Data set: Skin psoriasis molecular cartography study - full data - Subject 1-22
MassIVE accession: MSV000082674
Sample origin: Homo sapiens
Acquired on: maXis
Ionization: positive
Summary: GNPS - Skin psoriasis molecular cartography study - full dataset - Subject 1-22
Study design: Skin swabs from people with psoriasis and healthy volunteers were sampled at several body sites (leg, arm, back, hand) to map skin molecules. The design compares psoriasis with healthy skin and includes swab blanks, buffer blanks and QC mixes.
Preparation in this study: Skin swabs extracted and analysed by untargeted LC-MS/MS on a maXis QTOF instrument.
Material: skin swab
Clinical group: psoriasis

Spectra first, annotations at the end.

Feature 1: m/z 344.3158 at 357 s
88.083	80
283.264	422	C18H35O2+ (loss of C2H7NO)
285.266	50
286.180	107
340.945	186
344.315	999	C20H42NO3+ precursor
Feature 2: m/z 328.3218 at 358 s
97.070	56
97.098	33
137.130	30
146.164	33
193.083	22
195.014	40
197.114	43
211.040	45
223.175	59
236.136	38
239.232	49
240.238	36
264.162	23
278.194	31
280.302	28
281.204	24
293.275	35
295.124	36
295.195	53
304.053	56
310.311	999	C20H40NO+ (loss of H2O)
311.318	184
312.314	26
328.319	202	C20H42NO2+ precursor
Feature 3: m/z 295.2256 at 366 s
81.068	58
91.055	64	C7H7+
93.066	42
95.087	54
99.080	67	C6H11O+
105.066	40
121.103	87
135.114	38
144.091	39
147.126	64
149.133	47	C11H17+
151.108	39
152.115	47
161.140	51
167.076	49
167.112	42
177.124	54
179.144	388	C12H19O+
180.149	98
213.113	38
219.106	40
220.176	45
221.126	45
241.197	54	C18H25+ (loss of 3 H2O)
259.209	151
277.214	999	C18H29O2+ (loss of H2O)
278.221	210
295.226	193	C18H31O3+ precursor
Feature 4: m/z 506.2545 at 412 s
105.069	999	C8H9+
106.070	119
111.048	70
115.108	52
119.050	173
121.068	131
191.065	55
207.116	69	C16H15+
209.137	69	C9H21O5+
225.114	73
249.114	504	C17H15NO+•
250.111	180
265.155	90
279.238	66
281.159	46
293.105	56
294.105	112
306.109	55
333.994	56
363.305	56
369.169	129	C22H25O5+
370.174	139	C29H22+•
383.144	56
476.212	66
489.227	715	C30H33O6+ (loss of NH3)
489.369	67
490.225	134	C29H32NO6+ (loss of CH4)
491.238	167
Feature 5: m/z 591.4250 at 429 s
393.347	29
411.361	999	C29H47O+
412.367	315
413.370	34
429.374	50	C29H49O2+
430.372	29
431.376	24
589.424	65
Feature 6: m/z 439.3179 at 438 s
139.108	78	C7H16NaO+
213.124	75	C13H18NaO+
225.057	39
234.162	93	C15H22O2+•
267.170	47	C17H24NaO+
277.136	58
279.265	68	C17H36NaO+
281.224	62
312.258	57
313.257	67
330.250	63
347.316	44
437.197	42
437.224	79
439.316	999	C27H44NaO3+ precursor
Feature 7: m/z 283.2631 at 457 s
83.087	81
95.085	125	C7H11+
97.070	77
97.101	121	C7H13+
109.105	74
111.083	72
125.095	86	C8H13O+
130.105	68
153.129	85
157.124	154
165.165	70	C12H21+
167.142	76	C11H19O+
171.143	57
181.163	88
185.156	98
185.201	75
193.199	76
199.178	65
209.190	114	C14H25O+ (loss of C4H10O)
210.193	57
213.187	79
241.221	60
247.244	334	C18H31+ (loss of 2 H2O)
248.244	82
265.253	999	C18H33O+ (loss of H2O)
266.261	257
267.268	69
283.264	246	C18H35O2+ precursor
Feature 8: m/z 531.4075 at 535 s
83.088	30
97.101	114	C7H13+
99.116	21	C7H15+
101.075	25
105.002	463	C3H5O2S+
107.017	31	C3H7O2S+
113.130	23
123.013	20
123.118	22	C9H15+
124.016	21
125.009	20
167.109	21
167.179	28	C12H23+
169.194	42	C12H25+
171.143	29
195.033	22	C6H11O5S+
197.117	21	C11H17O3+
241.225	27
273.191	197
274.196	37
291.202	126
292.208	42
345.211	272	C18H33O4S+
346.216	52
347.204	29
363.222	32	C18H35O5S+
513.410	42
531.405	999	C30H59O5S+ precursor
Feature 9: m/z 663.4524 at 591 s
197.084	45
215.121	28
233.032	34
251.047	133
307.112	51
311.157	30
327.082	230
383.139	252	C22H24O4P+
384.151	83
430.776	30
439.201	409	C26H32O4P+
440.207	89
441.223	29
495.268	562	C30H40O4P+
496.271	178
497.270	32
516.484	35
543.270	37
551.329	295	C34H48O4P+
552.330	82
553.340	41	C34H50O4P+
554.331	33
607.396	256
608.390	86
608.425	51
627.077	27
661.371	43
663.453	999	C42H64O4P+ precursor

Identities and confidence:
1 (344.3158): Composition C20H42NO3+; not identified further. Estimated probability 0.91.
2 (328.3218): Composition C20H42NO2+; not identified further. Estimated probability 0.98.
3 (295.2256): C18H31O3+; most likely C18H30O3 as [M+H]+. No structure assigned. Estimated probability 0.91.
4 (506.2545): Composition C30H36NO6+; not identified further.
5 (591.4250): C35H59O7+; most likely C35H58O7 as [M+H]+. No structure assigned.
Chance of each structure for C35H58O7 [M+H]+: CCC(CCC(C)C1CCC2C3C(=O)C=C4CC(OC5OC(CO)C(O)C(O)C5O)CCC4(C)C3CCC12C)C(C)C: 0.47; something else: 0.53
6 (439.3179): Composition C27H44NaO3+; not identified further. Another ion of the same compound would help confirm this.
7 (283.2631): Composition C18H35O2+; not identified further. Estimated probability 1.00.
8 (531.4075): [M+H]+ of C30H58O5S: CCCCCCCCCCCCOC(=O)CCSCCC(=O)OCCCCCCC(O)CCCCC, or an isomer much like it. Likely class: Carboxylic acids and derivatives. Estimated probability 0.91.
Chance of each structure for C30H58O5S [M+H]+: Didodecyl 3,3'-sulphinylbispropionate, CCCCCCCCCCCCOC(=O)CC[S+]([O-])CCC(=O)OCCCCCCCCCCCC: 0.21; CCCCCCCCCCCCOC(=O)CCSCCC(=O)OCCCCCCC(O)CCCCC: 0.12; something else: 0.67
9 (663.4524): [M+H]+ of C42H63O4P. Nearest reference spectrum Tris(2,4-di-tert-butylphenyl)phosphate, CC(C)(C)c1ccc(OP(=O)(Oc2ccc(C(C)(C)C)cc2C(C)(C)C)Oc2ccc(C(C)(C)C)cc2C(C)(C)C)c(C(C)(C)C)c1; the fit is partial, so an isomer is as likely.
